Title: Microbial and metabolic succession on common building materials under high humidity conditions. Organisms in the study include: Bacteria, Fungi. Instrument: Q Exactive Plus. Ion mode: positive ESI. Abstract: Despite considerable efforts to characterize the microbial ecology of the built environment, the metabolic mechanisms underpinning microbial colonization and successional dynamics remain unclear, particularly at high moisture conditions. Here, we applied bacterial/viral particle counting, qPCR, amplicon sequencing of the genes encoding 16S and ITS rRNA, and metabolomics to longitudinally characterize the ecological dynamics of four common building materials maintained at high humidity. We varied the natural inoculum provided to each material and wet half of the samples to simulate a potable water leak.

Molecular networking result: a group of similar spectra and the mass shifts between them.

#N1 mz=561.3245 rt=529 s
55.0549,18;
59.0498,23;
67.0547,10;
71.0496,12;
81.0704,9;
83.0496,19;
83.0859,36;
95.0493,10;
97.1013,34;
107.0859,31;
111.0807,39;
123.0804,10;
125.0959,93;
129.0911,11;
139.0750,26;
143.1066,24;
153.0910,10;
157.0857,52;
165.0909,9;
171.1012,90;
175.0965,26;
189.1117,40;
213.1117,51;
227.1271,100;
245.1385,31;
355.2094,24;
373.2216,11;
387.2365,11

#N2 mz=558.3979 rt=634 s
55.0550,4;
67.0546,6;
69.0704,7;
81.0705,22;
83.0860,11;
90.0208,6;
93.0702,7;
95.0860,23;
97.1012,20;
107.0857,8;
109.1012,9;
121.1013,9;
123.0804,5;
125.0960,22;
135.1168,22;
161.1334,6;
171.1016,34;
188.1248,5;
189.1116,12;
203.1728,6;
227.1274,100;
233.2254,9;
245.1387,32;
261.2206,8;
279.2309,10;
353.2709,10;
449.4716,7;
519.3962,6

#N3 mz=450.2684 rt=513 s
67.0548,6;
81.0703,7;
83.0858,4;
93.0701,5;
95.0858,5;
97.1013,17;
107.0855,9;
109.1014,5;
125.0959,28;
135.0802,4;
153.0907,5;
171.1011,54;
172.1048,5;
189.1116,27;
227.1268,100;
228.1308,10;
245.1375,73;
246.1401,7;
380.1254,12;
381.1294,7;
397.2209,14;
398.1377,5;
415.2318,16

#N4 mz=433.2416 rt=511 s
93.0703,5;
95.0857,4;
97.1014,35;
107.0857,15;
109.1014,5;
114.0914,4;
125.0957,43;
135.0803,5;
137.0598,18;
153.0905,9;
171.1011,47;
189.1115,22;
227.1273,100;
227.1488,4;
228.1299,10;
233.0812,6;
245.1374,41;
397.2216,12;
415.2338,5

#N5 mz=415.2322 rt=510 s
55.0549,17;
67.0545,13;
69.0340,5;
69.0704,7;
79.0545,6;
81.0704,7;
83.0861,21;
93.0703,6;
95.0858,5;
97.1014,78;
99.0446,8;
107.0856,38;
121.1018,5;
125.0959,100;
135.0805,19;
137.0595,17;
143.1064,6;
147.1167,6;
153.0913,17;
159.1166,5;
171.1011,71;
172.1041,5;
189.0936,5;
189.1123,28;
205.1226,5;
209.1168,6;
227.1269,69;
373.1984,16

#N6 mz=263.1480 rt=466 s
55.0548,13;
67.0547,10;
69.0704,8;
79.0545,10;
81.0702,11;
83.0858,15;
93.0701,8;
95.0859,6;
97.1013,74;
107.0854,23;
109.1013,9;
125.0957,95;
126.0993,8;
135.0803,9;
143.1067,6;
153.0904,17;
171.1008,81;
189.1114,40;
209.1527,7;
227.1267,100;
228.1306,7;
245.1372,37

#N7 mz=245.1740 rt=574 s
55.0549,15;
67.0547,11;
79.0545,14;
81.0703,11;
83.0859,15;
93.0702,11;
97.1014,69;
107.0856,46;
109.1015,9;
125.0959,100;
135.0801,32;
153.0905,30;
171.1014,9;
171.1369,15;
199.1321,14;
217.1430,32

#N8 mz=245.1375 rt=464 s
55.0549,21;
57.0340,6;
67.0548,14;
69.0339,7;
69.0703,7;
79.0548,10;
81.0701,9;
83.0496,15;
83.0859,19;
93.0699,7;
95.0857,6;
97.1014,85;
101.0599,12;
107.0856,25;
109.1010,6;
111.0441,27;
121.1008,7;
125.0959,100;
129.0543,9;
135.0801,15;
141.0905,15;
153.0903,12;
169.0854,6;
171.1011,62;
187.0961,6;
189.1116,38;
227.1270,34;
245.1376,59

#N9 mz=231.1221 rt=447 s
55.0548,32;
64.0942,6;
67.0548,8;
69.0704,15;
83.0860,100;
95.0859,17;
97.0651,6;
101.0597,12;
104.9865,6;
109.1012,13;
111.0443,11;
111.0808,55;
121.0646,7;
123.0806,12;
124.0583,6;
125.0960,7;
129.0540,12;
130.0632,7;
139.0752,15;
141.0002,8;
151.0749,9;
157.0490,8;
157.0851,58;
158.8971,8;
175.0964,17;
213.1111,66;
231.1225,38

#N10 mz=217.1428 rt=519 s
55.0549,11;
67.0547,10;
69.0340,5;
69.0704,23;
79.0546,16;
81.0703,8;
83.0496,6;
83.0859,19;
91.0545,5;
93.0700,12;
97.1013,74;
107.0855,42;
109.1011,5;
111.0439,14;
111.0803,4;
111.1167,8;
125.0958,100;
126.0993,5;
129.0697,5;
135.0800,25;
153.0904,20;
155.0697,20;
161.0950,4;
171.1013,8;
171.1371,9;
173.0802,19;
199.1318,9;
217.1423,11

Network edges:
N8 to N6: +18.0106, +H2O
N6 to N4: +170.0936, +C9H14O3
N6 to N5: +152.0842, +C9H12O2
N6 to N3: +187.1203, +C9H17NO3
N6 to N2: +295.2499, +C18H33NO2
N10 to N6: +46.0053, +CH2O2
N6 to N1: +298.1765, +C16H26O5
N9 to N8: +14.0153, +CH2
N10 to N7: +28.0312, +C2H4

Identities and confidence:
N6: Peaks explained: 227.1267 C12H19O4+, 171.1008 C9H15O3+, 125.0957 C8H13O+, 97.1013 C7H13+. Tentative: MG 9:1;O2 (C12H22O6, [M+H]+). Only the carbons, unsaturation and extra oxygens of the chain are known.
N8: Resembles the [M+H]+ spectrum of Azelaic acid (O=C(O)CCCCCCCC(=O)O, m/z 189.1121); the precursor differs by +C3H4O. Ion C12H21O5+, neutral C12H20O5. Treat the relationship as a lead only.
N4: Ion formula probably C21H37O9+.
N5: Composition C21H35O8+; not identified further.
N3: Assigned ions: 245.1375 C12H21O5+, 227.1268 C12H19O4+, 189.1116 C9H17O4+, 171.1011 C9H15O3+, 125.0959 C8H13O+, 97.1013 C7H13+. Ion formula probably C21H40NO9+.
N2: Fragments: 245.1387 C12H21O5+, 227.1274 C12H19O4+, 171.1016 C9H15O3+, 95.0860 C7H11+. Ion C30H56NO8+, likely [M+NH4]+ of C30H52O8; structure open. (p = 0.91)
N10: Composition C11H21O4+; not identified further.
N1: Composition C28H49O11+; not identified further. Another ion of the same compound would help confirm this. (p = 0.91)
N9: Composition C11H19O5+; not identified further.
N7: Fragment formulas: 217.1430 C11H21O4+, 199.1321 C11H19O3+, 125.0959 C8H13O+, 107.0856 C8H11+, 97.1014 C7H13+, 83.0859 C6H11+. [M+H]+ of Diethyl azelate (C13H24O4); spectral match. CCOC(=O)CCCCCCCC(=O)OCC
